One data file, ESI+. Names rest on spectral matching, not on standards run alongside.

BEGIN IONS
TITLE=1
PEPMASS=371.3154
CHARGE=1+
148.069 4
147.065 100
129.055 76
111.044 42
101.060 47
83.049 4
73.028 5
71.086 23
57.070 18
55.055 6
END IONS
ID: Putatively Di(2-ethylhexyl) adipate (C22H42O4, [M+H]+): CCCCC(CC)COC(=O)CCCCC(=O)OCC(CC)CCCC. Compound class: Fatty Acyls. RT 185 s.
Peak formulas, by exact mass: 55.055 C4H7+; 57.070 C4H9+ (piece *CCCC); 71.086 C5H11+; 101.060 C5H9O2+; 111.044 C6H7O2+; 129.055 C6H9O3+; 147.065 C6H11O4+

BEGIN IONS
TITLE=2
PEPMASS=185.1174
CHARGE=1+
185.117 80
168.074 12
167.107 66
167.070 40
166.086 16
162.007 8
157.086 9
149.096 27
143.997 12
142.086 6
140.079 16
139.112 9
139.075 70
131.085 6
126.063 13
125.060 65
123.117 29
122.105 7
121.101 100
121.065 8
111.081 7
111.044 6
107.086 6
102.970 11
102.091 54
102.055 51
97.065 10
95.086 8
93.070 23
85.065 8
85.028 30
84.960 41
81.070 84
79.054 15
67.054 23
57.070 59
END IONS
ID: C10H17O3+; most likely C10H16O3 as [M+H]+. No structure assigned. Confidence 0.91. RT 186 s.
Peak formulas, by exact mass: 57.070 C4H9+; 67.054 C5H7+; 79.054 C6H7+; 81.070 C6H9+; 85.028 C4H5O2+; 85.065 C5H9O+; 93.070 C7H9+ (C3H8O3 lost); 95.086 C7H11+ (C3H6O3 lost); 97.065 C6H9O+ (C4H8O2 lost); 107.086 C8H11+ (C2H6O3 lost); 111.044 C6H7O2+ (C4H10O lost); 111.081 C7H11O+ (C3H6O2 lost); 121.065 C8H9O+ (C2H8O2 lost); 121.101 C9H13+ (CH2O2 + H2O lost); 123.117 C9H15+ (CH2O3 lost); 125.060 C7H9O2+ (C3H8O lost); 131.085 C10H11+ (3 H2O lost); 139.075 C8H11O2+ (C2H6O lost); 139.112 C9H15O+ (CH2O2 lost); 149.096 C10H13O+ (2 H2O lost); 157.086 C8H13O3+ (C2H4 lost); 167.107 C10H15O2+ (H2O lost); 185.117 precursor

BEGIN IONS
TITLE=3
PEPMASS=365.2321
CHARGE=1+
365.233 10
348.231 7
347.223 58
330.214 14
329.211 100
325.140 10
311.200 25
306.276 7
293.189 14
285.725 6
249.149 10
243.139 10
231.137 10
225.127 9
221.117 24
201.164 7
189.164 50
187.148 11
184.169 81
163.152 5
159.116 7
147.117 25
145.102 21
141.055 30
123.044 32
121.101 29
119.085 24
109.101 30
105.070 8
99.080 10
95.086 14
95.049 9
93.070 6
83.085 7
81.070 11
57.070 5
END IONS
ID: C21H33O5+; most likely C21H32O5 as [M+H]+. No structure assigned. Confidence 0.95. RT 186 s.
Peak formulas, by exact mass: 57.070 C4H9+; 81.070 C6H9+; 83.085 C6H11+; 93.070 C7H9+; 95.049 C6H7O+; 95.086 C7H11+; 99.080 C6H11O+; 105.070 C8H9+; 109.101 C8H13+; 119.085 C9H11+; 121.101 C9H13+; 123.044 C7H7O2+; 141.055 C7H9O3+; 145.102 C11H13+; 147.117 C11H15+; 159.116 C12H15+; 187.148 C14H19+; 189.164 C14H21+; 201.164 C15H21+; 221.117 C13H17O3+; 231.137 C15H19O2+; 249.149 C15H21O3+; 293.189 C21H25O+ (H8O4 lost); 311.200 C21H27O2+ (3 H2O lost); 329.211 C21H29O3+ (2 H2O lost); 347.223 C21H31O4+ (H2O lost); 365.233 precursor

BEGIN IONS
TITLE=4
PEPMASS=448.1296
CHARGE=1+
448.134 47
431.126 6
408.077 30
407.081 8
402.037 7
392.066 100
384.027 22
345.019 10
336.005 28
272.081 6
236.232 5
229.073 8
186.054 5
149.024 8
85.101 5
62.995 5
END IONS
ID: Unknown. RT 187 s.

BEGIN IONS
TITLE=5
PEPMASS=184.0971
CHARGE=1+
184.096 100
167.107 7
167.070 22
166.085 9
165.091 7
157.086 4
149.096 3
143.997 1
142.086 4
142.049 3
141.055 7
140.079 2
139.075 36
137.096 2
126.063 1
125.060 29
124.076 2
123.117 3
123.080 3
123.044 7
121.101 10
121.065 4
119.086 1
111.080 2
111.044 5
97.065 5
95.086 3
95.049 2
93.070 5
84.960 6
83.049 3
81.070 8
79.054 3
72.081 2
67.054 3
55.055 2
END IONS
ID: Ion formula C9H14NO3+; adduct and structure open. Confidence 1.00. RT 187 s.
Peak formulas, by exact mass: 55.055 C4H7+; 67.054 C5H7+; 72.081 C4H10N+; 79.054 C6H7+; 81.070 C6H9+; 83.049 C5H7O+; 93.070 C7H9+ (C2H5NO3 lost); 95.049 C6H7O+ (C3H7NO2 lost); 95.086 C7H11+ (C2H3NO3 lost); 97.065 C6H9O+ (C3H5NO2 lost); 111.044 C6H7O2+ (C3H7NO lost); 111.080 C7H11O+ (C2H3NO2 lost); 121.065 C8H9O+ (CH5NO2 lost); 123.044 C7H7O2+ (C2H7NO lost); 123.080 C8H11O+ (CH3NO2 lost); 124.076 C7H10NO+ (C2H4O2 lost); 125.060 C7H9O2+ (C2H5NO lost); 139.075 C8H11O2+ (CH3NO lost); 141.055 C7H9O3+ (C2H5N lost); 142.049 C6H8NO3+ (C3H6 lost); 142.086 C7H12NO2+ (C2H2O lost); 157.086 C8H13O3+ (HCN lost); 166.085 C9H12NO2+ (H2O lost); 167.070 C9H11O3+ (NH3 lost); 184.096 precursor

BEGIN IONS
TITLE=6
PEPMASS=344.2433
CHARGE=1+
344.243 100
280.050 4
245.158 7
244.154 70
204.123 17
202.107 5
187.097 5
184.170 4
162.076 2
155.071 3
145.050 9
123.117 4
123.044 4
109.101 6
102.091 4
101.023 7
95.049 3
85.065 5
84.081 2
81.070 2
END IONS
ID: C18H34NO5+; most likely C18H33NO5 as [M+H]+. No structure assigned. Class: Fatty Acyls. Confidence 0.98. RT 187 s.
Peak formulas, by exact mass: 85.065 C5H9O+; 95.049 C6H7O+; 101.023 C4H5O3+; 102.091 C5H12NO+; 109.101 C8H13+; 123.044 C7H7O2+; 123.117 C9H15+; 145.050 C6H9O4+; 184.170 C11H22NO+; 187.097 C9H15O4+; 202.107 C9H16NO4+; 204.123 C9H18NO4+; 244.154 C12H22NO4+; 344.243 precursor
Structure candidates for C18H33NO5 [M+H]+, most likely first: CC(C)OC(=O)CCC(=O)OCCN1C(C)(C)CC(O)CC1(C)C (in silico) 0.08; COC(C)C(=O)CCC(=O)OCCN1C(C)(C)CC(O)CC1(C)C 0.06; CCCOC(=O)CCC(=O)OCCN1C(C)(C)CC(O)CC1(C)C (in silico) 0.04; other 0.82

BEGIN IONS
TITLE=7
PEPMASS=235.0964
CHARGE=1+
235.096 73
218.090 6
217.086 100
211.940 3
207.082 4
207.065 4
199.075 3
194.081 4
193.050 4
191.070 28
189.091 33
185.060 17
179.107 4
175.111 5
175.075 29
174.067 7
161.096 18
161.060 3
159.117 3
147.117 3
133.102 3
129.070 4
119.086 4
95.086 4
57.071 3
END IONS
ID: Ion formula C13H15O4+; adduct and structure open. Confidence 1.00. RT 188 s.
Peak formulas, by exact mass: 161.096 C11H13O+ (C2H2O3 lost); 175.075 C11H11O2+ (C2H4O2 lost); 179.107 C11H15O2+ (C2O2 lost); 185.060 C12H9O2+ (CH6O2 lost); 189.091 C12H13O2+ (CH2O2 lost); 191.070 C11H11O3+ (C2H4O lost); 193.050 C10H9O4+ (C3H6 lost); 217.086 C13H13O3+ (H2O lost); 235.096 precursor

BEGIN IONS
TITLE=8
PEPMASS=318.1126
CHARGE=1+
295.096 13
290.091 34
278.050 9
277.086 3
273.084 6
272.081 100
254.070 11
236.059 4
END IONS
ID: Unassigned. RT 188 s.

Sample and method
Mass spectrometer: Q Exactive
Study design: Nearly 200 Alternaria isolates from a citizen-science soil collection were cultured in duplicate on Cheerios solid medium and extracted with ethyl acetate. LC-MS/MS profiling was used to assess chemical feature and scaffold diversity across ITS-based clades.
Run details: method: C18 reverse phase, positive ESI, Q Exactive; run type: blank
Study: Chemical and Genetic Fungal Diversity
